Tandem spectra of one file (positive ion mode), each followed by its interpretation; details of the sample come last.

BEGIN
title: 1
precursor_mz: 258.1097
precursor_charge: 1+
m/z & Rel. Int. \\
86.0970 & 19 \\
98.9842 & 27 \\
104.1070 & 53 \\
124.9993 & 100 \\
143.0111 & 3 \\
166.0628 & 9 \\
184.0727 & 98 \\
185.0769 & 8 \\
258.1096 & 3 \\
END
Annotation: [M+H]+ of Glycero-3-phosphocholine (C8H20NO6P); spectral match. C[N+](C)(C)CCOP(=O)([O-])OCC(O)CO. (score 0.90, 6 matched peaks). Eluted at 17 s.
Peak formulas, by exact mass: m/z 258.1096 C8H21NO6P+ (precursor) | m/z 184.0727 C5H15NO4P+ phosphocholine head group | m/z 166.0628 C5H13NO3P+ (*P(=O)([O-])OCC[N+](C)(C)C) | m/z 124.9993 C2H6O4P+ | m/z 104.1070 C5H14NO+ choline | m/z 98.9842 H4O4P+ | m/z 86.0970 C5H12N+

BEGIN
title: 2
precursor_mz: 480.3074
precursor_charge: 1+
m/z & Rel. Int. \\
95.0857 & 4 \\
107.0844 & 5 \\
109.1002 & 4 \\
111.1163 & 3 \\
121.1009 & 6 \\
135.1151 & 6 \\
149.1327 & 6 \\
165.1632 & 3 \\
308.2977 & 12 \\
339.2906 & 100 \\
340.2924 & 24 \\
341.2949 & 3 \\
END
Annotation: [M+H]+ of LPE 18:1, C23H46NO7P (rule-based lipid annotation). Eluted at 392 s.
Peak formulas, by exact mass: m/z 339.2906 C21H39O3+ | m/z 149.1327 C11H17+ | m/z 121.1009 C9H13+ | m/z 95.0857 C7H11+

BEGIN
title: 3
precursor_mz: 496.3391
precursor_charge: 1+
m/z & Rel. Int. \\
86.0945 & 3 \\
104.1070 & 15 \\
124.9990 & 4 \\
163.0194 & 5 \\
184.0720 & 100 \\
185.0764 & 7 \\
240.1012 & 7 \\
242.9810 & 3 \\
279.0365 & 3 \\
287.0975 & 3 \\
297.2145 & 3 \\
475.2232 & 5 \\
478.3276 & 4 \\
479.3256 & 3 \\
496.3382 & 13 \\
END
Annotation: Lipid: LPC 16:0 (C24H50NO7P, [M+H]+). Eluted at 393 s.
Peak formulas, by exact mass: m/z 496.3382 C24H51NO7P+ (precursor) | m/z 478.3276 C24H49NO6P+ (loss of H2O) | m/z 184.0720 C9H12O4+• | m/z 124.9990 C2H6O4P+ | m/z 104.1070 C5H14NO+

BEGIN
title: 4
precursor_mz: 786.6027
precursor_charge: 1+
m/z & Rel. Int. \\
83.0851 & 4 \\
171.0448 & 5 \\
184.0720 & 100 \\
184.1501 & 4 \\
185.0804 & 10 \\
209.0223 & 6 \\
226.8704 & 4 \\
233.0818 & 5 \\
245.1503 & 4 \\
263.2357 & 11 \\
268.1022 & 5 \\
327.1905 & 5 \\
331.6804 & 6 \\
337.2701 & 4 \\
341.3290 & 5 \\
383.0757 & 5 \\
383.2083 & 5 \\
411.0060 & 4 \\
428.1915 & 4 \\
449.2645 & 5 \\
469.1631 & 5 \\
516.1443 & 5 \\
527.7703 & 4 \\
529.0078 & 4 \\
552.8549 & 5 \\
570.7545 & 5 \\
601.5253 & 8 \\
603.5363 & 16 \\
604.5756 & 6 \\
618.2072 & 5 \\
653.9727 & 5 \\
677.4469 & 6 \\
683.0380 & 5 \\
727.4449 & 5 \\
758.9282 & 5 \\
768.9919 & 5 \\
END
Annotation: Level 3: PC 36:2 | C44H84NO8P | [M+H]+. Eluted at 415 s.
Peak formulas, by exact mass: m/z 603.5363 C39H71O4+ | m/z 449.2645 C22H42O7P+ | m/z 263.2357 C18H31O+ | m/z 233.0818 C13H13O4+ | m/z 185.0804 C9H13O4+ | m/z 184.0720 C9H12O4+• | m/z 171.0448 C11H7O2+ | m/z 83.0851 C6H11+

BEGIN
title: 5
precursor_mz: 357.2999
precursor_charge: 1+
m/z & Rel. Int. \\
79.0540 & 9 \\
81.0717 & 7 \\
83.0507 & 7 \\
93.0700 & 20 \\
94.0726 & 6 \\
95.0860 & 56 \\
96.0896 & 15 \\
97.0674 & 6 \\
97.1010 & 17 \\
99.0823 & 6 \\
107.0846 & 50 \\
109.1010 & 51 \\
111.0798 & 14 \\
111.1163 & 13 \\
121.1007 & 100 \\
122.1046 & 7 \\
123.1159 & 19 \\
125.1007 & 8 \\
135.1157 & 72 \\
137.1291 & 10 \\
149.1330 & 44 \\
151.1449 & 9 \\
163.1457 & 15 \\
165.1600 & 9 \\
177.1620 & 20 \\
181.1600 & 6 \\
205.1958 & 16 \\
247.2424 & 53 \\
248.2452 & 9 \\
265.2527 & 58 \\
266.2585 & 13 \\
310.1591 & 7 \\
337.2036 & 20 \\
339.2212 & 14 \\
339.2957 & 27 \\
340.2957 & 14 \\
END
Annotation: Likely formula C21H40O4 ([M+H]+, ion C21H41O4+). Eluted at 487 s.
Peak formulas, by exact mass: m/z 265.2527 C18H33O+ (loss of C3H8O3) | m/z 247.2424 C18H31+ | m/z 149.1330 C11H17+ | m/z 123.1159 C9H15+ | m/z 121.1007 C9H13+ | m/z 111.1163 C8H15+ | m/z 111.0798 C7H11O+ | m/z 109.1010 C8H13+ | m/z 107.0846 C8H11+ | m/z 97.1010 C7H13+ | m/z 95.0860 C7H11+ | m/z 93.0700 C7H9+ | m/z 79.0540 C6H7+

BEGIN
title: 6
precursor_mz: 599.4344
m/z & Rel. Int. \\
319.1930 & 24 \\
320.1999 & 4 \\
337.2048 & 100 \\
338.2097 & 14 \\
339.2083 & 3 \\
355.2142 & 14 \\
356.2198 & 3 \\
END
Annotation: Unknown. Eluted at 490 s.

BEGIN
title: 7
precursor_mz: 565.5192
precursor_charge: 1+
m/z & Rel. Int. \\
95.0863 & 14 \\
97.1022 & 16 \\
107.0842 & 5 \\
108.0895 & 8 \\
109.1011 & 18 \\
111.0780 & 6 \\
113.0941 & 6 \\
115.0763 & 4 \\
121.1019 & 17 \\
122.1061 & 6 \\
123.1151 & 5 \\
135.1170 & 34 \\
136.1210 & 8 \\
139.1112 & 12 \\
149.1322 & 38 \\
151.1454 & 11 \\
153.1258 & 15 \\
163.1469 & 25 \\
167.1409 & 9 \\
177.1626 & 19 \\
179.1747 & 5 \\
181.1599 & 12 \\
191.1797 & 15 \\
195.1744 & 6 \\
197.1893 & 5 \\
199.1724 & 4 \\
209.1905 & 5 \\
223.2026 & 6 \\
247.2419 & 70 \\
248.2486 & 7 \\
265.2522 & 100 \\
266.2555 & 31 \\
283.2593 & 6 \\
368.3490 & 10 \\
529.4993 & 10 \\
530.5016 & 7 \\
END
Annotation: The ion is C36H69O4+. Eluted at 513 s.
Peak formulas, by exact mass: m/z 529.4993 C36H65O2+ (loss of 2 H2O) | m/z 265.2522 C18H33O+ | m/z 247.2419 C18H31+ | m/z 209.1905 C14H25O+ | m/z 197.1893 C13H25O+ | m/z 195.1744 C13H23O+ | m/z 191.1797 C14H23+ | m/z 149.1322 C11H17+ | m/z 139.1112 C9H15O+ | m/z 135.1170 C10H15+ | m/z 121.1019 C9H13+ | m/z 109.1011 C8H13+ | m/z 95.0863 C7H11+

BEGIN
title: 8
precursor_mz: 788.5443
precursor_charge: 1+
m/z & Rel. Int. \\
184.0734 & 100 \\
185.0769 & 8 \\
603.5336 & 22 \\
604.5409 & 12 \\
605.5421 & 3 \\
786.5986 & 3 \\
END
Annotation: Likely formula C42H78NO10P ([M+H]+, ion C42H79NO10P+). Eluted at 560 s.
Peak formulas, by exact mass: m/z 604.5409 C35H75NO4P+ | m/z 603.5336 C39H71O4+ | m/z 184.0734 C5H15NO4P+

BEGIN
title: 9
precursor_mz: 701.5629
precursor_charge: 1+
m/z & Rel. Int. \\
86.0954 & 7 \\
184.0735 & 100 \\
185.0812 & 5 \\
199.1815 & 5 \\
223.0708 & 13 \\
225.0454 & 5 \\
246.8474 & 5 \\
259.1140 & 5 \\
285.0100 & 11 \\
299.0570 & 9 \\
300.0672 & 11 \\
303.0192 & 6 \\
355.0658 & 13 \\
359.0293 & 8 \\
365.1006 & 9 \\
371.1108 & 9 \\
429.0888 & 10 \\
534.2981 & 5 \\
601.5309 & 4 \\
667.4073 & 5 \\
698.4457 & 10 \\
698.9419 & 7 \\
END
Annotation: SM 34:2;O2, C39H77N2O6P, [M+H]+; sphingomyelin by its class-specific fragments. Eluted at 578 s.
Peak formulas, by exact mass: m/z 199.1815 C11H23N2O+ | m/z 184.0735 C5H15NO4P+ | m/z 86.0954 C5H12N+

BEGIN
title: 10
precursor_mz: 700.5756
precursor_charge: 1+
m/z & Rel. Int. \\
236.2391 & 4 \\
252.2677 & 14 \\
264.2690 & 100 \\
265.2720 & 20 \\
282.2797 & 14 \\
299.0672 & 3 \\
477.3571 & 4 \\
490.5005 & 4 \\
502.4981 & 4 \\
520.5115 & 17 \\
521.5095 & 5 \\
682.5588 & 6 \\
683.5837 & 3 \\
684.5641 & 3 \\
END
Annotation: Lipid: HexCer 18:1;O2/16:0 (C40H77NO8, [M+H]+). Eluted at 594 s.
Peak formulas, by exact mass: m/z 682.5588 C40H76NO7+ (loss of H2O) | m/z 521.5095 C38H65+ | m/z 502.4981 C34H64NO+ | m/z 282.2797 C18H36NO+ | m/z 264.2690 C18H34N+ | m/z 252.2677 C17H34N+

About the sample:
Organism or sample type: Homo sapiens
Acquired on: maXis
Material: breast milk
Clinical group: healthy
Method: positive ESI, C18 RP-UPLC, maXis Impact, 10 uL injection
Extract: methanol-water (4:1)
